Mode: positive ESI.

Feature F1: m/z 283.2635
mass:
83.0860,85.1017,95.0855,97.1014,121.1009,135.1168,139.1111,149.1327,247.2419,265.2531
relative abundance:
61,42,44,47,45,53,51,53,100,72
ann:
C6H11+,C6H13+ (C12H22O2 lost),C7H11+ (C11H24O2 lost),C7H13+ (C11H22O2 lost),C9H13+ (C9H22O2 lost),C10H15+ (C8H20O2 lost),C9H15O+ (C9H20O lost),C11H17+ (C7H18O2 lost),C18H31+ (2 H2O lost),C18H33O+ (H2O lost)
-> Ion formula C18H35O2+; adduct and structure open. (p = 1.00). Elutes at 295 s.

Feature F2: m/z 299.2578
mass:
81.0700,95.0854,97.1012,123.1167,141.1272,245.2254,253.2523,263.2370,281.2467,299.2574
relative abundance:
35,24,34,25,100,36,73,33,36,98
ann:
C6H9+,C7H11+,C7H13+,C9H15+ (C9H20O3 lost),C9H17O+ (C9H18O2 lost),C18H29+ (3 H2O lost),C17H33O+ (CH2O2 lost),C18H31O+ (2 H2O lost),C18H33O2+ (H2O lost),C18H35O3+ (precursor)
-> Ion formula C18H35O3+; adduct and structure open. (p = 1.00). Elutes at 305 s.

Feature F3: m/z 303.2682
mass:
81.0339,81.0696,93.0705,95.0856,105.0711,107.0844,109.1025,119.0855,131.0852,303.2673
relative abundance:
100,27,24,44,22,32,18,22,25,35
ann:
C5H5O+,C6H9+,C7H9+,C7H11+,-,C8H11+ (C13H24O lost),-,C9H11+ (C12H24O lost),C10H11+ (C11H24O lost),C21H35O+ (precursor)
-> Ion formula C21H35O+; adduct and structure open. (p = 1.00). Elutes at 348 s.
Chance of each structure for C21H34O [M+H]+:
  2-[(8Z,11Z)-heptadeca-8,11-dienyl]furan, CCCCCC=CCC=CCCCCCCCc1ccco1 0.11
  something else 0.89

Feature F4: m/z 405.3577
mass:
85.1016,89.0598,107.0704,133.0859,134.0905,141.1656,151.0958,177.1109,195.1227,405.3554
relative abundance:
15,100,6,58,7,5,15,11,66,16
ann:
C6H13+,-,C4H11O3+,-,-,-,C6H15O4+,-,C8H19O5+,-
-> Likely formula C23H48O5 ([M+H]+, ion C23H49O5+). (p = 0.92). Elutes at 358 s.
Chance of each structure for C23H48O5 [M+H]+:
  2-[2-[2-(2-pentadecoxyethoxy)ethoxy]ethoxy]ethanol, CCCCCCCCCCCCCCCOCCOCCOCCOCCO 0.30
  something else 0.70

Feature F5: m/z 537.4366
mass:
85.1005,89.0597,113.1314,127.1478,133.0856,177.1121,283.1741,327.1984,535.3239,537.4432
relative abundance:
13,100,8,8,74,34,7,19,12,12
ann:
C6H13+,-,C8H17+,C9H19+,-,-,C12H27O7+,-,-,-
-> Likely formula C29H60O8 ([M+H]+, ion C29H61O8+). (p = 0.95). Elutes at 341 s.
Chance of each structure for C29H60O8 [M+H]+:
  CCCCCCCCCCCCCCCOCCOCCOCCOCCOCCOCCOCCO 0.37
  CC(C)CCCC(C)CCCC(C)CCOCCOCCOCCOCCOCCOCCOCCO 0.03
  something else 0.60

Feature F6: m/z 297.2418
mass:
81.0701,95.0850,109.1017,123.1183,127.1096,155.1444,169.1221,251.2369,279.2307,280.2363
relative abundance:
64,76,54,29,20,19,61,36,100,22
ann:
C6H9+,C7H11+,C8H13+ (C10H20O3 lost),-,-,-,C10H17O2+ (C8H16O lost),C17H31O+ (CH2O2 lost),C18H31O2+ (H2O lost),-
-> Ion formula C18H33O3+; adduct and structure open. (p = 1.00). Elutes at 284 s.

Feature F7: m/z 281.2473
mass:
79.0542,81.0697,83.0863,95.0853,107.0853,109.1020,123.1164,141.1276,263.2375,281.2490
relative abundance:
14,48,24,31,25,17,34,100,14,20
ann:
C6H7+,C6H9+,C6H11+ (C12H22O2 lost),C7H11+ (C11H22O2 lost),C8H11+ (C10H22O2 lost),-,C9H15+ (C9H18O2 lost),C9H17O+ (C9H16O lost),-,C18H33O2+ (precursor)
-> Ion formula C18H33O2+; adduct and structure open. (p = 1.00). Elutes at 307 s.

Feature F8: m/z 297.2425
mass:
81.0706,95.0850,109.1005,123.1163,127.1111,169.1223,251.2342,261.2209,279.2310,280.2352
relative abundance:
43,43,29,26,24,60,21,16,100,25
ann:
C6H9+,C7H11+,C8H13+ (C10H20O3 lost),C9H15+ (C9H18O3 lost),C8H15O+ (C10H18O2 lost),C10H17O2+ (C8H16O lost),-,C18H29O+ (2 H2O lost),C18H31O2+ (H2O lost),-
-> Ion formula C18H33O3+; adduct and structure open. (p = 1.00). Elutes at 285 s.

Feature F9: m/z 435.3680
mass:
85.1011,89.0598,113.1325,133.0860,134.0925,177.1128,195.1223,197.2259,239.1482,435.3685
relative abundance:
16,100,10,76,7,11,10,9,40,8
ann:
C6H13+,-,C8H17+,-,-,-,C8H19O5+,C14H29+,C10H23O6+ (C14H28 lost),C24H51O6+ (precursor)
-> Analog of Laureth-5 (CCCCCCCCCCCCOCCOCCOCCOCCOCCO); mass difference +28.0313, +C2H4. (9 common, 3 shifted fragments) So [M+H]+ of C24H50O6. Most simply C2H4 more (chain two carbons longer, or two methyls), position undetermined. The link is tentative. Elutes at 328 s.

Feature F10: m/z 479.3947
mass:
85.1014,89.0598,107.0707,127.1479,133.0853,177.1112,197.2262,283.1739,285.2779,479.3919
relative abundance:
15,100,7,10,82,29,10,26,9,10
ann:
C6H13+,-,C4H11O3+,C9H19+,-,-,C14H29+,C12H27O7+ (C14H28 lost),C18H37O2+ (C8H18O5 lost),C26H55O7+ (precursor)
-> Likely formula C26H54O7 ([M+H]+, ion C26H55O7+). Likely class: Organooxygen compounds. (p = 0.99). Elutes at 323 s.
Chance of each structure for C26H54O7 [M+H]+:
  3,6,9,12,15,18-Hexaoxadotriacontan-1-ol, CCCCCCCCCCCCCCOCCOCCOCCOCCOCCOCCO 0.47
  something else 0.53

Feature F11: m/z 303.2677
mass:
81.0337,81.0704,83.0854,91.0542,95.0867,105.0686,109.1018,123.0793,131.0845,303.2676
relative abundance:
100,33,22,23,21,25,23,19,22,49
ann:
C5H5O+,C6H9+,C6H11+,C7H7+,-,-,C8H13+ (C13H22O lost),C8H11O+ (C13H24 lost),C10H11+ (C11H24O lost),C21H35O+ (precursor)
-> Ion formula C21H35O+; adduct and structure open. (p = 1.00). Elutes at 347 s.
Chance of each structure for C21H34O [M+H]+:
  2-[(8Z,11Z)-heptadeca-8,11-dienyl]furan, CCCCCC=CCC=CCCCCCCCc1ccco1 0.11
  something else 0.89

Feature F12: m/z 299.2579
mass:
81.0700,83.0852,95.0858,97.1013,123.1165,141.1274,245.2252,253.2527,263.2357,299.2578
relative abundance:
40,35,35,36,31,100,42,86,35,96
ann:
C6H9+,C6H11+,C7H11+,C7H13+,C9H15+ (C9H20O3 lost),C9H17O+ (C9H18O2 lost),C18H29+ (3 H2O lost),C17H33O+ (CH2O2 lost),C18H31O+ (2 H2O lost),C18H35O3+ (precursor)
-> Ion formula C18H35O3+; adduct and structure open. (p = 1.00). Elutes at 304 s.

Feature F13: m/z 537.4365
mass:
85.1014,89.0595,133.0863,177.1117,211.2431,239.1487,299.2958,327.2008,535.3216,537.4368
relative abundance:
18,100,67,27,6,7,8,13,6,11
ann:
C6H13+,-,-,-,-,C10H23O6+,-,C14H31O8+,-,C29H61O8+ (precursor)
-> Likely formula C29H60O8 ([M+H]+, ion C29H61O8+). Likely class: Organooxygen compounds. (p = 0.98). Elutes at 339 s.
Chance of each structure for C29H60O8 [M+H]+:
  CCCCCCCCCCCCCCCOCCOCCOCCOCCOCCOCCOCCO 0.37
  CC(C)CCCC(C)CCCC(C)CCOCCOCCOCCOCCOCCOCCOCCO 0.03
  something else 0.60

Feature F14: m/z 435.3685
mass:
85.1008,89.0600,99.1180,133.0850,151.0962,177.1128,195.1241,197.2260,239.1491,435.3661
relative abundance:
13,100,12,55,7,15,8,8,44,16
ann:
C6H13+,-,-,-,C6H15O4+,-,-,C14H29+,C10H23O6+ (C14H28 lost),C24H51O6+ (precursor)
-> Likely formula C24H50O6 ([M+H]+, ion C24H51O6+). (p = 0.98). Elutes at 329 s.
Chance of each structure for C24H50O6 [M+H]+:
  CCCCCCCCCCCCCCOCCOCCOCCOCCOCCO 0.47
  something else 0.53

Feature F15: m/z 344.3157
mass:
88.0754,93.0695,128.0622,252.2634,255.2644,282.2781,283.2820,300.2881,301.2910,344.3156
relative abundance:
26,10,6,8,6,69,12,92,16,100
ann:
C4H10NO+,C7H9+,-,-,-,C18H36NO+ (C2H6O2 lost),-,C18H38NO2+ (C2H4O lost),-,C20H42NO3+ (precursor)
-> Ion formula C20H42NO3+; adduct and structure open. (p = 1.00). Elutes at 321 s.
Chance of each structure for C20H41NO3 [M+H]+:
  4-(hydroxymethyl)-2-methyl-6-tetradecyl-1,3-oxazinan-5-ol, CCCCCCCCCCCCCCC1OC(C)NC(CO)C1O 0.10
  something else 0.90

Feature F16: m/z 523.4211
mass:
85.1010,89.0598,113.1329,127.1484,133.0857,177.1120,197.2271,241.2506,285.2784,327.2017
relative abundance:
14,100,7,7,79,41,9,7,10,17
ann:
C6H13+,-,C8H17+,C9H19+,-,-,-,-,C18H37O2+,C14H31O8+ (C14H28 lost)
-> Likely formula C28H58O8 ([M+H]+, ion C28H59O8+). Likely class: Organooxygen compounds. (p = 0.95). Elutes at 319 s.
Chance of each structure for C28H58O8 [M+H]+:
  CCCCCCCCCCCCCCOCCOCCOCCOCCOCCOCCOCCO 0.45
  something else 0.55

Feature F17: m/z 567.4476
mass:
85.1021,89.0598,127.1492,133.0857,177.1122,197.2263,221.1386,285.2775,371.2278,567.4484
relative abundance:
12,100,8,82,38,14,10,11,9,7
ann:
-,C4H9O2+,-,C6H13O3+,C8H17O4+,C14H29+,C10H21O5+,C18H37O2+,C16H35O9+ (C14H28 lost),C30H63O9+ (precursor)
-> Likely formula C30H62O9 ([M+H]+, ion C30H63O9+). Likely class: Organooxygen compounds. (p = 0.95). Elutes at 315 s.
Chance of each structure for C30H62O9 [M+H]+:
  CCCCCCCCCCCCCCOCCOCCOCCOCCOCCOCCOCCOCCO 0.49
  something else 0.51

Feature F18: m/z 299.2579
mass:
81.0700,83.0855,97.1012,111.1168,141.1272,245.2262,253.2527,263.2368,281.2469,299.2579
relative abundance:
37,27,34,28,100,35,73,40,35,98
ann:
C6H9+,C6H11+,C7H13+,C8H15+ (C10H20O3 lost),C9H17O+ (C9H18O2 lost),C18H29+ (3 H2O lost),C17H33O+ (CH2O2 lost),C18H31O+ (2 H2O lost),C18H33O2+ (H2O lost),C18H35O3+ (precursor)
-> Ion formula C18H35O3+; adduct and structure open. (p = 1.00). Elutes at 307 s.

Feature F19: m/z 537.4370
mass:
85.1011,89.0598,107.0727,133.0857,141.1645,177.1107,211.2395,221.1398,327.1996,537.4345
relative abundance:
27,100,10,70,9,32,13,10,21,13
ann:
C6H13+,-,-,-,C10H21+,-,-,-,C14H31O8+,C29H61O8+ (precursor)
-> Likely formula C29H60O8 ([M+H]+, ion C29H61O8+). Likely class: Organooxygen compounds. (p = 0.98). Elutes at 338 s.
Chance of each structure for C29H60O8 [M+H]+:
  CCCCCCCCCCCCCCCOCCOCCOCCOCCOCCOCCOCCO 0.37
  CC(C)CCCC(C)CCCC(C)CCOCCOCCOCCOCCOCCOCCOCCO 0.03
  something else 0.60

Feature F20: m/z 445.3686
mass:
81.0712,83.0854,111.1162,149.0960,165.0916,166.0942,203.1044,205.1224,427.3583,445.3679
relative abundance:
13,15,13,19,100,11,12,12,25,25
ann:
-,C6H11+,C8H15+,C10H13O+,C10H13O2+,-,-,C13H17O2+,-,C29H49O3+ (precursor)
-> Ion formula C29H49O3+; adduct and structure open. Likely class: Prenol lipids. (p = 1.00). Elutes at 365 s.
Chance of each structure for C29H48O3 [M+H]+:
  Cc1c(C)c2c(c(C)c1O)CC(=O)C(C)(CCCC(C)CCCC(C)CCCC(C)C)O2 0.09
  Cc1c(C)c2c(c(C)c1O)CCC(C)(CCCC(C)CCCC(C)CCCC1(C)CO1)O2 (in silico) 0.07
  Cc1c(C)c2c(c(C)c1O)CCC(C)(CCCC(C)CCCC(C)CCC1OC1(C)C)O2 (in silico) 0.03
  something else 0.81

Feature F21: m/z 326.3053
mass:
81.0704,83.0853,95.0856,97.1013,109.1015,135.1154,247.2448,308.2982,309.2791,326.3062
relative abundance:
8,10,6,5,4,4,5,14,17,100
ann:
C6H9+,C6H11+,C7H11+,C7H13+,C8H13+,-,-,-,C20H37O2+ (NH3 lost),C20H40NO2+ (precursor)
-> Ion formula C20H40NO2+; adduct and structure open. Likely class: Organonitrogen compounds. (p = 1.00). Elutes at 323 s.

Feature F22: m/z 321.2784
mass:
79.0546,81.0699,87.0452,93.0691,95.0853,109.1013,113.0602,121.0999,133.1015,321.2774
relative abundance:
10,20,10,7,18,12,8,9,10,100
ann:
C6H7+,C6H9+,-,C7H9+,C7H11+,C8H13+,C6H9O2+,-,C10H13+ (C11H24O2 lost),C21H37O2+ (precursor)
-> Ion formula C21H37O2+; adduct and structure open. (p = 1.00). Elutes at 311 s.

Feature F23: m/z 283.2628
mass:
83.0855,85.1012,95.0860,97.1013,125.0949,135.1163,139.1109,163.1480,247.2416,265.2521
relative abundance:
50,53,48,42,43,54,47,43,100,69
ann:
C6H11+,C6H13+ (C12H22O2 lost),C7H11+ (C11H24O2 lost),C7H13+ (C11H22O2 lost),C8H13O+ (C10H22O lost),C10H15+ (C8H20O2 lost),C9H15O+ (C9H20O lost),-,C18H31+ (2 H2O lost),C18H33O+ (H2O lost)
-> Ion formula C18H35O2+; adduct and structure open. (p = 1.00). Elutes at 297 s.

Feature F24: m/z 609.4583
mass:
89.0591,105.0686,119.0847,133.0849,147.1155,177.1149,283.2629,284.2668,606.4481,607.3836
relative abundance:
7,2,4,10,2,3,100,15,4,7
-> No annotation. Elutes at 338 s.

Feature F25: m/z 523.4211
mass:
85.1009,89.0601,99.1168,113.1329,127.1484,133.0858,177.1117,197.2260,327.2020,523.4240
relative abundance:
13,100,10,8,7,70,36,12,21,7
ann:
C6H13+,-,C7H15+,C8H17+,C9H19+,-,-,C14H29+,C14H31O8+ (C14H28 lost),C28H59O8+ (precursor)
-> Likely formula C28H58O8 ([M+H]+, ion C28H59O8+). (p = 0.95). Elutes at 317 s.
Chance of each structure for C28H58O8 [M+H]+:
  CCCCCCCCCCCCCCOCCOCCOCCOCCOCCOCCOCCO 0.45
  something else 0.55

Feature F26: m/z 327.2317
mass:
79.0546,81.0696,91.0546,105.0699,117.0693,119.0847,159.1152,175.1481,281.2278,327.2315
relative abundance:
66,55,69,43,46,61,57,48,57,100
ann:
C6H7+,C6H9+,C7H7+,C8H9+,C9H9+,C9H11+,-,C13H19+ (C9H12O2 lost),-,C22H31O2+ (precursor)
-> Ion formula C22H31O2+; adduct and structure open. (p = 0.99). Elutes at 348 s.

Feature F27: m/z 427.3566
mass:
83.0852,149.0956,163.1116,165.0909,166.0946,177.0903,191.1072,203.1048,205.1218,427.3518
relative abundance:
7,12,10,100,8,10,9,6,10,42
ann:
C6H11+,C10H13O+,C11H15O+,C10H13O2+,-,C11H13O2+,C12H15O2+,-,C13H17O2+,C29H47O2+ (precursor)
-> Ion formula C29H47O2+; adduct and structure open. (p = 0.94). Elutes at 353 s.

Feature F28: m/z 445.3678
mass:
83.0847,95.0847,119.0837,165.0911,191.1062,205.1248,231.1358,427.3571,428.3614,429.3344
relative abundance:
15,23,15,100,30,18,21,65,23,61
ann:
C6H11+,C7H11+,-,C10H13O2+,C12H15O2+,-,-,C29H47O2+ (H2O lost),-,C28H45O3+ (CH4 lost)
-> Ion formula C29H49O3+; adduct and structure open. Likely class: Prenol lipids. (p = 0.96). Elutes at 353 s.

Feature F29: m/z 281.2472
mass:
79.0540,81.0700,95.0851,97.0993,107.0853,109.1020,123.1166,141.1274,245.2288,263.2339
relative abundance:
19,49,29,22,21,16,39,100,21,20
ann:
C6H7+,C6H9+,C7H11+ (C11H22O2 lost),-,C8H11+ (C10H22O2 lost),C8H13+ (C10H20O2 lost),C9H15+ (C9H18O2 lost),C9H17O+ (C9H16O lost),-,-
-> Ion formula C18H33O2+; adduct and structure open. (p = 1.00). Elutes at 307 s.

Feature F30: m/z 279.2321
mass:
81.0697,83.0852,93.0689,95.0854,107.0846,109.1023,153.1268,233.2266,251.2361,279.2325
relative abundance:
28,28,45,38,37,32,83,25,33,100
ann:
C6H9+ (C12H22O2 lost),C6H11+ (C12H20O2 lost),C7H9+ (C11H22O2 lost),C7H11+ (C11H20O2 lost),C8H11+ (C10H20O2 lost),-,C10H17O+ (C8H14O lost),C17H29+ (CH2O2 lost),C17H31O+ (CO lost),C18H31O2+ (precursor)
-> Ion formula C18H31O2+; adduct and structure open. Possibly formed in the source. (p = 1.00). Elutes at 289 s.

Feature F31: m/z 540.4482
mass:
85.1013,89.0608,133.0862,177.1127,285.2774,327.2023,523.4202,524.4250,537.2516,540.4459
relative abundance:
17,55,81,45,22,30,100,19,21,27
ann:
C6H13+,-,-,-,C18H37O2+,-,C28H59O8+ (NH3 lost),-,-,C28H62NO8+ (precursor)
-> Likely formula C28H58O8 ([M+NH4]+, ion C28H62NO8+). (p = 0.94). Elutes at 320 s.
Chance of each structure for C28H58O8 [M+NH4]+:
  CCCCCCCCCCCCCCOCCOCCOCCOCCOCCOCCOCCO 0.52
  something else 0.48

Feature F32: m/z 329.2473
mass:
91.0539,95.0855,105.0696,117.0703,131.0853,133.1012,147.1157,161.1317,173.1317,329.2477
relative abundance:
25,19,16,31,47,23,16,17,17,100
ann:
C7H7+,C7H11+,C8H9+,C9H9+,C10H11+ (C12H22O2 lost),C10H13+ (C12H20O2 lost),C11H15+ (C11H18O2 lost),C12H17+ (C10H16O2 lost),C13H17+ (C9H16O2 lost),C22H33O2+ (precursor)
-> Ion formula C22H33O2+; adduct and structure open. (p = 1.00). Elutes at 281 s.

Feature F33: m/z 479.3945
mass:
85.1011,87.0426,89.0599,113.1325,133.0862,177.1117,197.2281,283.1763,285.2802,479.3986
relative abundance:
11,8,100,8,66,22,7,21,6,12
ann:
C6H13+,-,-,C8H17+,-,-,-,-,-,C26H55O7+ (precursor)
-> Likely formula C26H54O7 ([M+H]+, ion C26H55O7+). (p = 0.97). Elutes at 324 s.
Chance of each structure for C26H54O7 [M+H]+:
  3,6,9,12,15,18-Hexaoxadotriacontan-1-ol, CCCCCCCCCCCCCCOCCOCCOCCOCCOCCOCCO 0.47
  something else 0.53

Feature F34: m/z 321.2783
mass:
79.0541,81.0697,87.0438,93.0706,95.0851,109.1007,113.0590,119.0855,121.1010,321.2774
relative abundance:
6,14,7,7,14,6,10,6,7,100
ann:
C6H7+,C6H9+,C4H7O2+,C7H9+,C7H11+,C8H13+,C6H9O2+,C9H11+,C9H13+,C21H37O2+ (precursor)
-> Ion formula C21H37O2+; adduct and structure open. (p = 1.00). Elutes at 312 s.

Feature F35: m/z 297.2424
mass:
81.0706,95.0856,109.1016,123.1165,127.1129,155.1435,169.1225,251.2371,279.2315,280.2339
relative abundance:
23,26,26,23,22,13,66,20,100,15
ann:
C6H9+,C7H11+,C8H13+ (C10H20O3 lost),C9H15+ (C9H18O3 lost),-,C10H19O+ (C8H14O2 lost),C10H17O2+ (C8H16O lost),C17H31O+ (CH2O2 lost),C18H31O2+ (H2O lost),-
-> Ion formula C18H33O3+; adduct and structure open. (p = 1.00). Elutes at 286 s.

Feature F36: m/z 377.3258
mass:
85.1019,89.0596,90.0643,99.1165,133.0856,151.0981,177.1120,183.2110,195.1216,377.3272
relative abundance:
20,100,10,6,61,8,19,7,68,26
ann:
C6H13+,-,-,C7H15+,-,-,-,C13H27+ (C8H18O5 lost),C8H19O5+ (C13H26 lost),C21H45O5+ (precursor)
-> Likely formula C21H44O5 ([M+H]+, ion C21H45O5+). (p = 0.99). Elutes at 311 s.
Chance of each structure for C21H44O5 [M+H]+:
  2-[2-[2-(2-tridecoxyethoxy)ethoxy]ethoxy]ethanol, CCCCCCCCCCCCCOCCOCCOCCOCCO 0.43
  2-[2-[2-[2-(11-methyldodecoxy)ethoxy]ethoxy]ethoxy]ethanol, CC(C)CCCCCCCCCCOCCOCCOCCOCCO 0.05
  something else 0.52

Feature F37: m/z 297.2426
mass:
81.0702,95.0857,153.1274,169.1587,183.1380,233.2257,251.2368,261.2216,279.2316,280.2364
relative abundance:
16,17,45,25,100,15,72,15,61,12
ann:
C6H9+,C7H11+,C10H17O+ (C8H16O2 lost),C11H21O+ (C7H12O2 lost),C11H19O2+ (C7H14O lost),C17H29+ (CH2O2 + H2O lost),C17H31O+ (CH2O2 lost),C18H29O+ (2 H2O lost),C18H31O2+ (H2O lost),-
-> Ion formula C18H33O3+; adduct and structure open. (p = 1.00). Elutes at 289 s.

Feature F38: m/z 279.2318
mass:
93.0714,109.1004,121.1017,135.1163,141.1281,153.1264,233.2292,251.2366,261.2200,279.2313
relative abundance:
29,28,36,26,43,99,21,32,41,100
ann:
-,C8H13+ (C10H18O2 lost),C9H13+ (C9H18O2 lost),C10H15+ (C8H16O2 lost),C9H17O+ (C9H14O lost),C10H17O+ (C8H14O lost),-,C17H31O+ (CO lost),C18H29O+ (H2O lost),C18H31O2+ (precursor)
-> Ion formula C18H31O2+; adduct and structure open. Possibly formed in the source. (p = 1.00). Elutes at 290 s.

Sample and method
Organism or sample type: Homo sapiens
Mass spectrometer: maXis
Preparation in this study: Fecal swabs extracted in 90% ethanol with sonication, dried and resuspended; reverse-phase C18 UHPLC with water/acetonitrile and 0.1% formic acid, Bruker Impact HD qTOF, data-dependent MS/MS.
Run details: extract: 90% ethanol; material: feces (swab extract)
Title: AMG 500 09202016
Repository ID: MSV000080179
